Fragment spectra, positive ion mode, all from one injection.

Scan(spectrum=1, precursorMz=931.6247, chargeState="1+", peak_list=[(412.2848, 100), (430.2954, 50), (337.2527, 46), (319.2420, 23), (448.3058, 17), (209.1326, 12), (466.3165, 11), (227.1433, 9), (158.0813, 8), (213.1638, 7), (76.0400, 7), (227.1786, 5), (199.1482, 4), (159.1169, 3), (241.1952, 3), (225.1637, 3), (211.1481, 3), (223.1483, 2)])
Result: Composition C52H87N2O12+; not identified further. Class: Steroids and steroid derivatives. (p = 1.00). It comes off at 5.4 min.
Peak formulas, by exact mass: 466.3165 C26H44NO6+ | 448.3058 C26H42NO5+ | 430.2954 C26H40NO4+ | 412.2848 C26H38NO3+ | 337.2527 C24H33O+ | 319.2420 C24H31+ | 227.1433 C16H19O+ | 213.1638 C16H21+ | 209.1326 C16H17+ | 158.0813 C7H12NO3+ | 76.0400 C2H6NO2+
Ranked candidates for C26H43NO6 [2M+H]+: glycocholic acid, CC(CCC(=O)NCC(=O)O)C1CCC2C3C(O)CC4CC(O)CCC4(C)C3CC(O)C12C: 30% | CC(CCC(=O)NCC(=O)O)C1CCC2C3(O)CCC4CC(O)CCC4(C)C3CC(O)C12C: 8% | glycohyocholic acid, CC(CCC(=O)NCC(=O)O)C1CCC2C3C(O)C(O)C4CC(O)CCC4(C)C3CCC12C: 5% | none of these: 57%

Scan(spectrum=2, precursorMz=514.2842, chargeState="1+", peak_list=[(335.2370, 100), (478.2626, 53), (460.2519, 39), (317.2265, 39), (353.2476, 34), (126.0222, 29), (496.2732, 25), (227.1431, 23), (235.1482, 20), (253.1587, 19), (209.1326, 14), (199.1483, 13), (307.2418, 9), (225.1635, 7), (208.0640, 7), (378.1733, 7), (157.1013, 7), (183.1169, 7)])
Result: Composition C26H44NO7S+; not identified further. Class: Steroids and steroid derivatives. (p = 1.00). It comes off at 5.4 min.
Peak formulas, by exact mass: 496.2732 C26H42NO6S+ (H2O lost) | 478.2626 C26H40NO5S+ (2 H2O lost) | 460.2519 C26H38NO4S+ (3 H2O lost) | 353.2476 C24H33O2+ | 335.2370 C24H31O+ | 317.2265 C24H29+ | 307.2418 C23H31+ | 253.1587 C18H21O+ | 235.1482 C18H19+ | 227.1431 C16H19O+ | 225.1635 C17H21+ | 209.1326 C16H17+ | 208.0640 C7H14NO4S+ | 199.1483 C15H19+ | 183.1169 C14H15+ | 157.1013 C12H13+ | 126.0222 C2H8NO3S+

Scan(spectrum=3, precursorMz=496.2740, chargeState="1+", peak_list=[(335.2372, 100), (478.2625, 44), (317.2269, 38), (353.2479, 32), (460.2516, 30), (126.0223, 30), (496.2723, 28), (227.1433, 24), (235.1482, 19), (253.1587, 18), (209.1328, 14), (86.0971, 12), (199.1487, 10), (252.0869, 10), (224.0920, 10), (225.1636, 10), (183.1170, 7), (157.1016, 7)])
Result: Composition C26H42NO6S+; not identified further. Class: Steroids and steroid derivatives. (p = 1.00). It comes off at 5.5 min.
Peak formulas, by exact mass: 496.2723 C26H42NO6S+ precursor | 478.2625 C26H40NO5S+ (H2O lost) | 460.2516 C26H38NO4S+ (2 H2O lost) | 353.2479 C24H33O2+ | 335.2372 C24H31O+ | 317.2269 C24H29+ | 253.1587 C18H21O+ | 252.0869 C12H14NO5+ | 235.1482 C18H19+ | 227.1433 C16H19O+ | 225.1636 C17H21+ | 224.0920 C11H14NO4+ | 209.1328 C16H17+ | 199.1487 C15H19+ | 183.1170 C14H15+ | 157.1016 C12H13+ | 126.0223 C2H8NO3S+ | 86.0971 C5H12N+

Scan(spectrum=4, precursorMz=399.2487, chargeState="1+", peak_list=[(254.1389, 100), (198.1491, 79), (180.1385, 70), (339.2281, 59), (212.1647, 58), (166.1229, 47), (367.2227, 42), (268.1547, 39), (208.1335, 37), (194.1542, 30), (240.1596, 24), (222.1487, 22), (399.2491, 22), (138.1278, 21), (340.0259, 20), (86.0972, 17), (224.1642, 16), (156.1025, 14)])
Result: C20H35N2O6+; most likely C20H34N2O6 as [M+H]+. No structure assigned. (p = 0.97). It comes off at 5.5 min.
Peak formulas, by exact mass: 399.2491 C20H35N2O6+ precursor | 367.2227 C19H31N2O5+ (CH4O lost) | 339.2281 C18H31N2O4+ (C2H4O2 lost) | 268.1547 C14H22NO4+ | 254.1389 C13H20NO4+ | 240.1596 C13H22NO3+ | 224.1642 C13H22NO2+ | 222.1487 C13H20NO2+ | 212.1647 C12H22NO2+ | 208.1335 C12H18NO2+ | 198.1491 C11H20NO2+ | 194.1542 C12H20NO+ | 180.1385 C11H18NO+ | 166.1229 C10H16NO+ | 156.1025 C8H14NO2+ | 138.1278 C9H16N+ | 86.0972 C5H12N+

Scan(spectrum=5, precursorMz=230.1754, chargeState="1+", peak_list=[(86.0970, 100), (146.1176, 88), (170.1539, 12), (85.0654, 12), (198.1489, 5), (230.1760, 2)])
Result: C12H24NO3+; most likely C12H23NO3 as [M+H]+. No structure assigned. Class: Carboxylic acids and derivatives. (p = 0.99). It comes off at 5.5 min.
Peak formulas, by exact mass: 230.1760 C12H24NO3+ precursor | 198.1489 C11H20NO2+ (CH4O lost) | 170.1539 C10H20NO+ (C2H4O2 lost) | 146.1176 C7H16NO2+ (C5H8O lost) | 86.0970 C5H12N+ | 85.0654 C5H9O+
Ranked candidates for C12H23NO3 [M+H]+: methyl 4-methyl-2-(pentanoylamino)pentanoate, CCCCC(=O)NC(CC(C)C)C(=O)OC: 10% | none of these: 90%

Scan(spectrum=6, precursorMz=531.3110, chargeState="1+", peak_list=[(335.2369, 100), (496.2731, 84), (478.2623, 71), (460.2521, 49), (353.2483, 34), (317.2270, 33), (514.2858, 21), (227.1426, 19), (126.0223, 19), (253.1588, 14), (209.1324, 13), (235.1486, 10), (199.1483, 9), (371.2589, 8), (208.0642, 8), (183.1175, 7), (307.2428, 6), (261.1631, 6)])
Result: Level 3: related to the [M+NH4]+ ion of a known compound, CC(CCC(=O)O)C1CCC2C3C(O)CC4CC(NCCS(=O)(=O)O)CCC4(C)C3CC(O)C12C, with -H2 (-2.0157 Da). So [M+NH4]+ of C26H43NO7S. Treat the relationship as a lead only. It comes off at 5.5 min.
Peak formulas, by exact mass: 514.2858 C26H44NO7S+ (NH3 lost) | 496.2731 C26H42NO6S+ (H2O + NH3 lost) | 478.2623 C26H40NO5S+ (2 H2O + NH3 lost) | 460.2521 C26H38NO4S+ (H9NO3 lost) | 227.1426 C16H19O+ | 199.1483 C15H19+ | 183.1175 C14H15+ | 126.0223 C2H8NO3S+

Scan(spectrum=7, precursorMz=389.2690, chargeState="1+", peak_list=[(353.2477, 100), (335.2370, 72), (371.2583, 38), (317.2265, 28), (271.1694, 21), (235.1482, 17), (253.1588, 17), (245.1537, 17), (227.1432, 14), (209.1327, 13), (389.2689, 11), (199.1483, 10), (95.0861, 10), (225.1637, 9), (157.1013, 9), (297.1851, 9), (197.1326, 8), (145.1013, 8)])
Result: Composition C24H37O4+; not identified further. Class: Steroids and steroid derivatives. (p = 1.00). It comes off at 5.5 min.
Peak formulas, by exact mass: 389.2689 C24H37O4+ precursor | 371.2583 C24H35O3+ (H2O lost) | 353.2477 C24H33O2+ (2 H2O lost) | 335.2370 C24H31O+ (3 H2O lost) | 317.2265 C24H29+ (H8O4 lost) | 271.1694 C18H23O2+ | 245.1537 C16H21O2+ | 227.1432 C16H19O+ | 225.1637 C17H21+ | 209.1327 C16H17+ | 199.1483 C15H19+ | 197.1326 C15H17+ | 157.1013 C12H13+ | 145.1013 C11H13+ | 95.0861 C7H11+

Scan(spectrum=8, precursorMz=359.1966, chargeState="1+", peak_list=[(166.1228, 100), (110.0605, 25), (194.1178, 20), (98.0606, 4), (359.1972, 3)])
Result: Best formula C20H26N2O4 as [M+H]+; not identified further. It comes off at 5.5 min.
Peak formulas, by exact mass: 359.1972 C20H27N2O4+ precursor | 194.1178 C11H16NO2+ | 166.1228 C10H16NO+ | 110.0605 C6H8NO+

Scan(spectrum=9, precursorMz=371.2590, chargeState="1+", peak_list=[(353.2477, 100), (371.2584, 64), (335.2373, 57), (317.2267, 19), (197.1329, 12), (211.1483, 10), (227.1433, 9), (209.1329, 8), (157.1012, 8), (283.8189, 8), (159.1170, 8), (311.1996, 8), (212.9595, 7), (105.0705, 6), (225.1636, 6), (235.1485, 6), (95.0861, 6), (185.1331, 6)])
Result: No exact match. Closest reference: 12-Ketolithocholic acid, CC(CCC(=O)O)C1CCC2C3CCC4CC(O)CCC4(C)C3CC(=O)C12C ([M+H-H2O]+ 373.2737), shifted by -2.0157 (-H2). That gives C24H35O3+. The scaffold is a hypothesis. May be an in-source fragment of scan 7. It comes off at 5.5 min.
Peak formulas, by exact mass: 371.2584 C24H35O3+ precursor | 353.2477 C24H33O2+ (H2O lost) | 335.2373 C24H31O+ (2 H2O lost) | 317.2267 C24H29+ (3 H2O lost) | 227.1433 C16H19O+ | 225.1636 C17H21+ | 211.1483 C16H19+ | 209.1329 C16H17+ | 197.1329 C15H17+ | 185.1331 C14H17+ | 159.1170 C12H15+ | 157.1012 C12H13+ | 105.0705 C8H9+ | 95.0861 C7H11+

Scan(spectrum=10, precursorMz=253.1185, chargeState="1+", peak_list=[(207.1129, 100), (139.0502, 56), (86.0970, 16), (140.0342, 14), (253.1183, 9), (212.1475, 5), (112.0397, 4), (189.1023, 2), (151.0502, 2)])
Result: C12H17N2O4+; most likely C12H16N2O4 as [M+H]+. No structure assigned. Class: Carboxylic acids and derivatives. (p = 0.96). It comes off at 5.6 min.
Peak formulas, by exact mass: 253.1183 C12H17N2O4+ precursor | 207.1129 C11H15N2O2+ (CH2O2 lost) | 140.0342 C6H6NO3+ | 139.0502 C6H7N2O2+ | 112.0397 C5H6NO2+ | 86.0970 C5H12N+
Ranked candidates for C12H16N2O4 [M+H]+: CCC(C)C(NC(=O)c1ncccc1O)C(=O)O: 16% | none of these: 84%

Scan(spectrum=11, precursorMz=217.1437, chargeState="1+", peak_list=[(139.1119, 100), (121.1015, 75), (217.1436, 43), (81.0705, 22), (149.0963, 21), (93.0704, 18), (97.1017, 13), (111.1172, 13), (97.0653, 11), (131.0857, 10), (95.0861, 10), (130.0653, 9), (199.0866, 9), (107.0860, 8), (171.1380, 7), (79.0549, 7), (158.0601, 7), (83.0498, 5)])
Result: C11H20O4, [M+H]+: 10-Methoxy-10-oxodecanoic acid or an isomer (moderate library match). COC(=O)CCCCCCCCC(=O)O Shorthand FA 10:1;O2 methyl ester. (Organic acids and derivatives > Hydroxy acids and derivatives). It comes off at 5.6 min.
Peak formulas, by exact mass: 217.1436 C11H21O4+ precursor | 171.1380 C10H19O2+ (CH2O2 lost) | 149.0963 C10H13O+ (CH8O3 lost) | 139.1119 C9H15O+ (C2H6O3 lost) | 131.0857 C10H11+ (CH10O4 lost) | 121.1015 C9H13+ (C2H8O4 lost) | 111.1172 C8H15+ | 107.0860 C8H11+ | 97.1017 C7H13+ | 97.0653 C6H9O+ | 95.0861 C7H11+ | 93.0704 C7H9+ | 83.0498 C5H7O+ | 81.0705 C6H9+ | 79.0549 C6H7+

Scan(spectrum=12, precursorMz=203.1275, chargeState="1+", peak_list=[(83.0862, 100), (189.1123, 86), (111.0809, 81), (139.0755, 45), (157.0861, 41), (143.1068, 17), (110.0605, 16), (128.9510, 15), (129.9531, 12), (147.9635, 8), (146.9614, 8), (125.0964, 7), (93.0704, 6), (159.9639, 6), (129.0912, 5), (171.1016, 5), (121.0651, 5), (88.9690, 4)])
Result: C10H19O4+; most likely C10H18O4 as [M+H]+. No structure assigned. Class: Fatty Acyls. (p = 0.97). It comes off at 5.7 min.
Peak formulas, by exact mass: 189.1123 C9H17O4+ (CH2 lost) | 171.1016 C9H15O3+ (CH4O lost) | 157.0861 C8H13O3+ (C2H6O lost) | 143.1068 C8H15O2+ (C2H4O2 lost) | 139.0755 C8H11O2+ (C2H8O2 lost) | 129.0912 C7H13O2+ (C3H6O2 lost) | 125.0964 C8H13O+ (C2H6O3 lost) | 121.0651 C8H9O+ (C2H10O3 lost) | 111.0809 C7H11O+ (C3H8O3 lost) | 93.0704 C7H9+ | 83.0862 C6H11+
Ranked candidates for C10H18O4 [M+H]+: 8-ethoxy-8-oxooctanoic acid, CCOC(=O)CCCCCCC(=O)O: 18% | Dimethyl suberate, COC(=O)CCCCCCC(=O)OC: 13% | Sebacic acid, O=C(O)CCCCCCCCC(=O)O: 9% | COC(=O)CCCCCCCC(=O)O: 8% | none of these: 52%

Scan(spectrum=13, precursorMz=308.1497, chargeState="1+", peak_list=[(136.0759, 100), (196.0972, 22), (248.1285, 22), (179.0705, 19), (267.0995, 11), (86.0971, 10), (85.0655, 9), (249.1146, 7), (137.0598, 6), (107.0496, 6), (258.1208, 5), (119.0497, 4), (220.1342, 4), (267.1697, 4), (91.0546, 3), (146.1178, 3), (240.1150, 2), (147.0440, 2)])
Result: C16H22NO5+; most likely C16H21NO5 as [M+H]+. No structure assigned. Class: Carboxylic acids and derivatives. (p = 0.99). It comes off at 5.7 min.
Peak formulas, by exact mass: 248.1285 C14H18NO3+ (C2H4O2 lost) | 196.0972 C10H14NO3+ | 179.0705 C10H11O3+ | 137.0598 C8H9O2+ | 136.0759 C8H10NO+ | 119.0497 C8H7O+ | 107.0496 C7H7O+ | 86.0971 C5H12N+ | 85.0655 C5H9O+

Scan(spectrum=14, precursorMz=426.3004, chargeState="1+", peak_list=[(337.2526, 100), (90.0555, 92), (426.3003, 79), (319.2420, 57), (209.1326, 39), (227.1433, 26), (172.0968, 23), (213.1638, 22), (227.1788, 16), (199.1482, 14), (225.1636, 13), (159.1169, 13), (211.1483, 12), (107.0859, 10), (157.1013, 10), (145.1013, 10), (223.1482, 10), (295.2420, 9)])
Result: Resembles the [M+H-2H2O]+ spectrum of Ala-DCA (CC(NC(=O)CCC(C)C1CCC2C3CCC4CC(O)CCC4(C)C3CC(O)C12C)C(=O)O, m/z 428.3159); the precursor differs by -H2. That gives C27H40NO3+. The scaffold is a hypothesis. It comes off at 5.7 min.
Peak formulas, by exact mass: 426.3003 C27H40NO3+ precursor | 337.2526 C24H33O+ (C3H7NO2 lost) | 319.2420 C24H31+ | 295.2420 C22H31+ | 227.1788 C17H23+ | 227.1433 C16H19O+ | 225.1636 C17H21+ | 223.1482 C17H19+ | 213.1638 C16H21+ | 211.1483 C16H19+ | 209.1326 C16H17+ | 199.1482 C15H19+ | 172.0968 C8H14NO3+ | 159.1169 C12H15+ | 157.1013 C12H13+ | 145.1013 C11H13+ | 107.0859 C8H11+ | 90.0555 C3H8NO2+

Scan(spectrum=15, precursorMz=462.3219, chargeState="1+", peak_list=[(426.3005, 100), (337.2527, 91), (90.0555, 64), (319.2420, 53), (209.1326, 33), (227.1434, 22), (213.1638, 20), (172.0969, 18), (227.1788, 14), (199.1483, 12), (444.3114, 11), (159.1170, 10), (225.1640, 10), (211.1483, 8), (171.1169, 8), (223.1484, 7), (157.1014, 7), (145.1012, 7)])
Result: [M+H-H2O]+, C27H45NO6, CC12CCC(O)CC1CC(O)C1C2CC(O)C2(C)C(C(C)CCC(=O)NC(C)C(=O)O)CCC12, Ala-CA [level 2]. It comes off at 5.7 min.
Peak formulas, by exact mass: 444.3114 C27H42NO4+ (H2O lost) | 426.3005 C27H40NO3+ (2 H2O lost) | 337.2527 C24H33O+ | 319.2420 C24H31+ | 227.1788 C17H23+ | 227.1434 C16H19O+ | 225.1640 C17H21+ | 223.1484 C17H19+ | 213.1638 C16H21+ | 211.1483 C16H19+ | 209.1326 C16H17+ | 199.1483 C15H19+ | 172.0969 C8H14NO3+ (piece *C(C)CCC(=O)NC(C)C(=O)O) | 171.1169 C13H15+ | 159.1170 C12H15+ | 157.1014 C12H13+ | 145.1012 C11H13+ | 90.0555 C3H8NO2+

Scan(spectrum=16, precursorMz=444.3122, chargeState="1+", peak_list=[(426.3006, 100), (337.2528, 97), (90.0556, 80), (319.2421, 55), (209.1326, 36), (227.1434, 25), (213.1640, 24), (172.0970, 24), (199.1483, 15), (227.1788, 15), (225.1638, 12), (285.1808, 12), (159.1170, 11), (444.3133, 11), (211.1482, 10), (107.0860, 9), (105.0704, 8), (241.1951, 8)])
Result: Composition C27H42NO4+; not identified further. Class: Steroids and steroid derivatives. (p = 1.00). It comes off at 5.7 min.
Peak formulas, by exact mass: 444.3133 C27H42NO4+ precursor | 426.3006 C27H40NO3+ (H2O lost) | 337.2528 C24H33O+ | 319.2421 C24H31+ | 241.1951 C18H25+ | 227.1788 C17H23+ | 227.1434 C16H19O+ | 225.1638 C17H21+ | 213.1640 C16H21+ | 211.1482 C16H19+ | 209.1326 C16H17+ | 199.1483 C15H19+ | 172.0970 C8H14NO3+ | 159.1170 C12H15+ | 107.0860 C8H11+ | 105.0704 C8H9+ | 90.0556 C3H8NO2+

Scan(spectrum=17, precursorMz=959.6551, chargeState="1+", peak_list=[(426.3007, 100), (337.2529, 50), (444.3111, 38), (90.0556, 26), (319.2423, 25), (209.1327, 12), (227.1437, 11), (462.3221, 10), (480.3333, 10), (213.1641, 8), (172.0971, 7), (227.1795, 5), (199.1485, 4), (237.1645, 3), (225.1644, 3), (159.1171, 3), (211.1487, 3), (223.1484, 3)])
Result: Composition C54H91N2O12+; not identified further. Class: Steroids and steroid derivatives. (p = 0.99). It comes off at 5.7 min.
Peak formulas, by exact mass: 480.3333 C27H46NO6+ | 462.3221 C27H44NO5+ | 444.3111 C27H42NO4+ | 426.3007 C27H40NO3+ | 337.2529 C24H33O+ | 319.2423 C24H31+ | 227.1795 C17H23+ | 227.1437 C16H19O+ | 213.1641 C16H21+ | 209.1327 C16H17+ | 199.1485 C15H19+ | 172.0971 C8H14NO3+ | 90.0556 C3H8NO2+
Ranked candidates for C27H45NO6 [2M+H]+: Ala-CA, CC(NC(=O)CCC(C)C1CCC2C3C(O)CC4CC(O)CCC4(C)C3CC(O)C12C)C(=O)O: 20% | Cholylsarcosine, CC(CCC(=O)N(C)CC(=O)O)C1CCC2C3C(O)CC4CC(O)CCC4(C)C3CC(O)C12C: 5% | none of these: 75%

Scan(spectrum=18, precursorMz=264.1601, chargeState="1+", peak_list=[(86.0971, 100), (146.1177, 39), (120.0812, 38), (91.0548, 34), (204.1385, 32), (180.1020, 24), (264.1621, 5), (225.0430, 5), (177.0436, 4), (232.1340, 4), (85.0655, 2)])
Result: C15H22NO3+; most likely C15H21NO3 as [M+H]+. No structure assigned. Class: Carboxylic acids and derivatives. (p = 0.98). It comes off at 5.8 min.
Peak formulas, by exact mass: 264.1621 C15H22NO3+ precursor | 204.1385 C13H18NO+ (C2H4O2 lost) | 180.1020 C10H14NO2+ (C5H8O lost) | 146.1177 C7H16NO2+ | 120.0812 C8H10N+ | 91.0548 C7H7+ | 86.0971 C5H12N+

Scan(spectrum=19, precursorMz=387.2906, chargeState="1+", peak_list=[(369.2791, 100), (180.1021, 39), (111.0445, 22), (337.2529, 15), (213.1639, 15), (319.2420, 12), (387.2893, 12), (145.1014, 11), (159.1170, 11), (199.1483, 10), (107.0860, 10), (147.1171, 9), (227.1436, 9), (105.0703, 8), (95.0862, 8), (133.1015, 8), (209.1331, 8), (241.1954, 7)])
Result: Cholic Acid, Methyl Ester, COC(=O)CCC(C)C1CCC2C3C(O)CC4CC(O)CCC4(C)C3CC(O)C12C or a close isomer (C25H42O5, [M+H-2H2O]+). Class: Steroids and steroid derivatives. (p = 0.95). It comes off at 5.9 min.
Peak formulas, by exact mass: 387.2893 C25H39O3+ precursor | 369.2791 C25H37O2+ (H2O lost) | 337.2529 C24H33O+ (CH6O2 lost) | 319.2420 C24H31+ (CH8O3 lost) | 241.1954 C18H25+ | 227.1436 C16H19O+ | 213.1639 C16H21+ | 209.1331 C16H17+ | 199.1483 C15H19+ | 159.1170 C12H15+ | 147.1171 C11H15+ | 145.1014 C11H13+ | 133.1015 C10H13+ | 111.0445 C6H7O2+ | 107.0860 C8H11+ | 105.0703 C8H9+ | 95.0862 C7H11+
Ranked candidates for C25H42O5 [M+H-2H2O]+: Cholic Acid, Methyl Ester, COC(=O)CCC(C)C1CCC2C3C(O)CC4CC(O)CCC4(C)C3CC(O)C12C: 46% | none of these: 54%

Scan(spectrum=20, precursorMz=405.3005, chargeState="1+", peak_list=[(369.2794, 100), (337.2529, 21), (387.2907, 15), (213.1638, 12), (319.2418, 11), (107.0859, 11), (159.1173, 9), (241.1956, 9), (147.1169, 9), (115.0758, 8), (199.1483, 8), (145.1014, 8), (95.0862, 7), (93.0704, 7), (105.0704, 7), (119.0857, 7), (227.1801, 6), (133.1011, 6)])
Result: Composition C25H41O4+; not identified further. Class: Steroids and steroid derivatives. (p = 1.00). It comes off at 5.9 min.
Peak formulas, by exact mass: 387.2907 C25H39O3+ (H2O lost) | 369.2794 C25H37O2+ (2 H2O lost) | 337.2529 C24H33O+ (CH8O3 lost) | 319.2418 C24H31+ (CH10O4 lost) | 241.1956 C18H25+ | 227.1801 C17H23+ | 213.1638 C16H21+ | 199.1483 C15H19+ | 159.1173 C12H15+ | 147.1169 C11H15+ | 145.1014 C11H13+ | 133.1011 C10H13+ | 119.0857 C9H11+ | 115.0758 C6H11O2+ | 107.0859 C8H11+ | 105.0704 C8H9+ | 95.0862 C7H11+ | 93.0704 C7H9+

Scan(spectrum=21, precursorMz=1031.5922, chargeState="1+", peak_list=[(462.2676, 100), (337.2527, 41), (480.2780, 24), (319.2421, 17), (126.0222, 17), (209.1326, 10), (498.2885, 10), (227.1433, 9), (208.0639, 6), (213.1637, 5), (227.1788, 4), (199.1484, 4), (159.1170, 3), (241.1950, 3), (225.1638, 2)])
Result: Composition C52H91N2O14S2+; not identified further. Class: Steroids and steroid derivatives. (p = 1.00). It comes off at 5.9 min.
Peak formulas, by exact mass: 480.2780 C26H42NO5S+ | 462.2676 C26H40NO4S+ | 227.1788 C17H23+ | 227.1433 C16H19O+ | 213.1637 C16H21+ | 208.0639 C7H14NO4S+ | 126.0222 C2H8NO3S+
Ranked candidates for C26H45NO7S [2M+H]+: Taurocholic acid, CC(CCC(=O)NCCS(=O)(=O)O)C1CCC2C3C(O)CC4CC(O)CCC4(C)C3CC(O)C12C: 30% | none of these: 70%

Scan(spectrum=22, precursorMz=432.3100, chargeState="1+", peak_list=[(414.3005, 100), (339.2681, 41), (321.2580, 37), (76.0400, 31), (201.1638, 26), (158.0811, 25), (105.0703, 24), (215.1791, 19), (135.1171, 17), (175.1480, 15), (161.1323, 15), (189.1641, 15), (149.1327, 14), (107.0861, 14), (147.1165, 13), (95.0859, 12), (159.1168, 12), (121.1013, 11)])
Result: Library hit: Glycoursodeoxycholic acid; C26H43NO5; [M+H-H2O]+; OC1CCC2(C)C(C1)CC(O)C1C2CCC2(C)C(C(C)CCC(=O)NCC(=O)O)CCC12. Compound class: Lipids and lipid-like molecules > Steroids and steroid derivatives. It comes off at 6.0 min.
Peak formulas, by exact mass: 414.3005 C26H40NO3+ (H2O lost) | 339.2681 C24H35O+ (C2H7NO3 lost) | 321.2580 C24H33+ | 215.1791 C16H23+ | 201.1638 C15H21+ | 189.1641 C14H21+ | 175.1480 C13H19+ | 161.1323 C12H17+ | 159.1168 C12H15+ | 158.0811 C7H12NO3+ (piece *C(C)CCC(=O)NCC(=O)O) | 149.1327 C11H17+ | 147.1165 C11H15+ | 135.1171 C10H15+ | 121.1013 C9H13+ | 107.0861 C8H11+ | 105.0703 C8H9+ | 95.0859 C7H11+ | 76.0400 C2H6NO2+

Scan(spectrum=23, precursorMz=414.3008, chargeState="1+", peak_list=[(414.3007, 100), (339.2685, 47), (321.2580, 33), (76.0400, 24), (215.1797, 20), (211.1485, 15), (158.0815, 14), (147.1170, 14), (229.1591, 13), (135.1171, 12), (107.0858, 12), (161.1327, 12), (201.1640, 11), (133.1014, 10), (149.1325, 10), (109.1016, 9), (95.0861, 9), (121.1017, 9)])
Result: Composition C26H40NO3+; not identified further. Class: Steroids and steroid derivatives. (p = 1.00). It comes off at 6.0 min.
Peak formulas, by exact mass: 414.3007 C26H40NO3+ precursor | 339.2685 C24H35O+ (C2H5NO2 lost) | 321.2580 C24H33+ (C2H7NO3 lost) | 229.1591 C16H21O+ | 215.1797 C16H23+ | 211.1485 C16H19+ | 201.1640 C15H21+ | 161.1327 C12H17+ | 158.0815 C7H12NO3+ | 149.1325 C11H17+ | 147.1170 C11H15+ | 135.1171 C10H15+ | 133.1014 C10H13+ | 121.1017 C9H13+ | 109.1016 C8H13+ | 107.0858 C8H11+ | 95.0861 C7H11+ | 76.0400 C2H6NO2+

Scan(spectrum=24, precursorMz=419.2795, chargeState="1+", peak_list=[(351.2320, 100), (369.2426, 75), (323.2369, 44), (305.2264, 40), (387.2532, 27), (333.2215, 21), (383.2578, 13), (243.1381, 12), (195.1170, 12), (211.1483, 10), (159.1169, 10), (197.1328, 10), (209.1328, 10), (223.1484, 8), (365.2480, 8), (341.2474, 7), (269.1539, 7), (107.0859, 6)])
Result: Level 3: related to the [M+H]+ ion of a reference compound, CCCCCC(C)OC(=O)CCC(C)C1CCC2C3C(=O)CC4CC(O)CCC4(C)C3CC(=O)C12C, with -C6H12 (-84.0939 Da). That gives C25H38O5 ([M+H]+). It comes off at 6.1 min.
Peak formulas, by exact mass: 387.2532 C24H35O4+ (CH4O lost) | 383.2578 C25H35O3+ (2 H2O lost) | 369.2426 C24H33O3+ (CH6O2 lost) | 365.2480 C25H33O2+ (3 H2O lost) | 351.2320 C24H31O2+ (CH8O3 lost) | 341.2474 C23H33O2+ (C2H6O3 lost) | 333.2215 C24H29O+ (CH10O4 lost) | 323.2369 C23H31O+ (C2H8O4 lost) | 305.2264 C23H29+ | 243.1381 C16H19O2+ | 223.1484 C17H19+ | 211.1483 C16H19+ | 209.1328 C16H17+ | 197.1328 C15H17+ | 195.1170 C15H15+ | 159.1169 C12H15+ | 107.0859 C8H11+

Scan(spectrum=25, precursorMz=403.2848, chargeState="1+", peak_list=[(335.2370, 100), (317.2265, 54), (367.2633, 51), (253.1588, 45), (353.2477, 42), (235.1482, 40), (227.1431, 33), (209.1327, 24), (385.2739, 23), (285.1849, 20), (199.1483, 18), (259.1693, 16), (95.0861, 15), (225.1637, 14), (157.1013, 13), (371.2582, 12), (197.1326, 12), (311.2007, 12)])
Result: Composition C25H39O4+; not identified further. Class: Steroids and steroid derivatives. (p = 0.99). It comes off at 6.2 min.
Peak formulas, by exact mass: 385.2739 C25H37O3+ (H2O lost) | 371.2582 C24H35O3+ (CH4O lost) | 367.2633 C25H35O2+ (2 H2O lost) | 353.2477 C24H33O2+ (CH6O2 lost) | 335.2370 C24H31O+ (CH8O3 lost) | 317.2265 C24H29+ (CH10O4 lost) | 285.1849 C19H25O2+ | 259.1693 C17H23O2+ | 227.1431 C16H19O+ | 225.1637 C17H21+ | 209.1327 C16H17+ | 199.1483 C15H19+ | 197.1326 C15H17+ | 157.1013 C12H13+ | 95.0861 C7H11+

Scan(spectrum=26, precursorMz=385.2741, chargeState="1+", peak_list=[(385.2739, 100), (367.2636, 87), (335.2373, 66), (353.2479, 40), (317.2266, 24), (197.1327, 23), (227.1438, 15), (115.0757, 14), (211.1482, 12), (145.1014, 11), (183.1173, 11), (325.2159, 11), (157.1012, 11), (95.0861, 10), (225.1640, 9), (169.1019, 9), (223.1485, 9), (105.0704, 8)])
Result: Composition C25H37O3+; not identified further. Class: Steroids and steroid derivatives. (p = 1.00). It comes off at 6.2 min.
Peak formulas, by exact mass: 385.2739 C25H37O3+ precursor | 367.2636 C25H35O2+ (H2O lost) | 353.2479 C24H33O2+ (CH4O lost) | 335.2373 C24H31O+ (CH6O2 lost) | 325.2159 C22H29O2+ (C3H8O lost) | 317.2266 C24H29+ (CH8O3 lost) | 227.1438 C16H19O+ | 225.1640 C17H21+ | 223.1485 C17H19+ | 211.1482 C16H19+ | 197.1327 C15H17+ | 183.1173 C14H15+ | 169.1019 C13H13+ | 157.1012 C12H13+ | 145.1014 C11H13+ | 115.0757 C6H11O2+ | 105.0704 C8H9+ | 95.0861 C7H11+

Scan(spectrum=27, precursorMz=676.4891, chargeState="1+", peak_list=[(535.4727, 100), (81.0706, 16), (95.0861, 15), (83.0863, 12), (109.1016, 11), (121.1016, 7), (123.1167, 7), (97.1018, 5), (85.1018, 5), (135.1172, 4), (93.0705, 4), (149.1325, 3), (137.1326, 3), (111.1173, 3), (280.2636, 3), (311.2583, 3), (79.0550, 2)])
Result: phosphatidylethanolamine; PE 31:1; C36H70NO8P; [M+H]+. It comes off at 6.2 min.
Peak formulas, by exact mass: 535.4727 C34H63O4+ | 135.1172 C10H15+ | 123.1167 C9H15+ | 121.1016 C9H13+ | 109.1016 C8H13+ | 97.1018 C7H13+ | 95.0861 C7H11+ | 85.1018 C6H13+ | 83.0863 C6H11+ | 81.0706 C6H9+

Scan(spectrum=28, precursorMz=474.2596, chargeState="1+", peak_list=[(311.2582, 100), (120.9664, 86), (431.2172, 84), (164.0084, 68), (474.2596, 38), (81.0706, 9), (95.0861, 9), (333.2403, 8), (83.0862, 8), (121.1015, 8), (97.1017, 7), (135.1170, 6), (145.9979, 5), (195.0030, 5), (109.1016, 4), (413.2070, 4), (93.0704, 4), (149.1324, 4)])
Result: C21H42NNaO7P+; most likely C21H42NO7P as [M+Na]+. No structure assigned. Class: Glycerophospholipids. (p = 0.99). It comes off at 6.2 min.
Peak formulas, by exact mass: 474.2596 C21H42NNaO7P+ precursor | 431.2172 C19H37NaO7P+ (C2H5N lost) | 413.2070 C19H35NaO6P+ (C2H7NO lost) | 333.2403 C19H34NaO3+ | 311.2582 C19H35O3+ | 195.0030 C3H9NaO6P+ | 164.0084 C2H8NNaO4P+ | 145.9979 C2H6NNaO3P+ | 135.1170 C10H15+ | 121.1015 C9H13+ | 109.1016 C8H13+ | 97.1017 C7H13+ | 95.0861 C7H11+ | 93.0704 C7H9+ | 83.0862 C6H11+ | 81.0706 C6H9+

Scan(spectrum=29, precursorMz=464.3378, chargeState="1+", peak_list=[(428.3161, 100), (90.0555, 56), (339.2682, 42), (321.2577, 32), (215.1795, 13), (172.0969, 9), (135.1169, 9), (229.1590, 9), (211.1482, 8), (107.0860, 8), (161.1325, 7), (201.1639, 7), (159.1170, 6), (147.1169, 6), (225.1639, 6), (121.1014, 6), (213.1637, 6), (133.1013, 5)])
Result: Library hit: Ala-DCA; C27H45NO5; [M+H]+; CC(NC(=O)CCC(C)C1CCC2C3CCC4CC(O)CCC4(C)C3CC(O)C12C)C(=O)O. Ambiguous: Alanine conjugated chenodeoxycholic acid (CC(NC(=O)CCC(C)C1CCC2C3C(O)CC4CC(O)CCC4(C)C3CCC12C)C(=O)O) fits too. It comes off at 6.3 min.
Peak formulas, by exact mass: 428.3161 C27H42NO3+ (2 H2O lost) | 339.2682 C24H35O+ | 321.2577 C24H33+ | 229.1590 C16H21O+ | 225.1639 C17H21+ | 215.1795 C16H23+ | 213.1637 C16H21+ | 211.1482 C16H19+ | 201.1639 C15H21+ | 172.0969 C8H14NO3+ | 161.1325 C12H17+ | 159.1170 C12H15+ | 147.1169 C11H15+ | 135.1169 C10H15+ | 133.1013 C10H13+ | 121.1014 C9H13+ | 107.0860 C8H11+ | 90.0555 C3H8NO2+

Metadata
Organism: Alteromonas
Acquired on: Q Exactive
Medium: iron-supplemented medium
Genotype: wild type
Extract: PPL SPE, acidified to pH 2
Method: native ESI with post-column iron addition
Study: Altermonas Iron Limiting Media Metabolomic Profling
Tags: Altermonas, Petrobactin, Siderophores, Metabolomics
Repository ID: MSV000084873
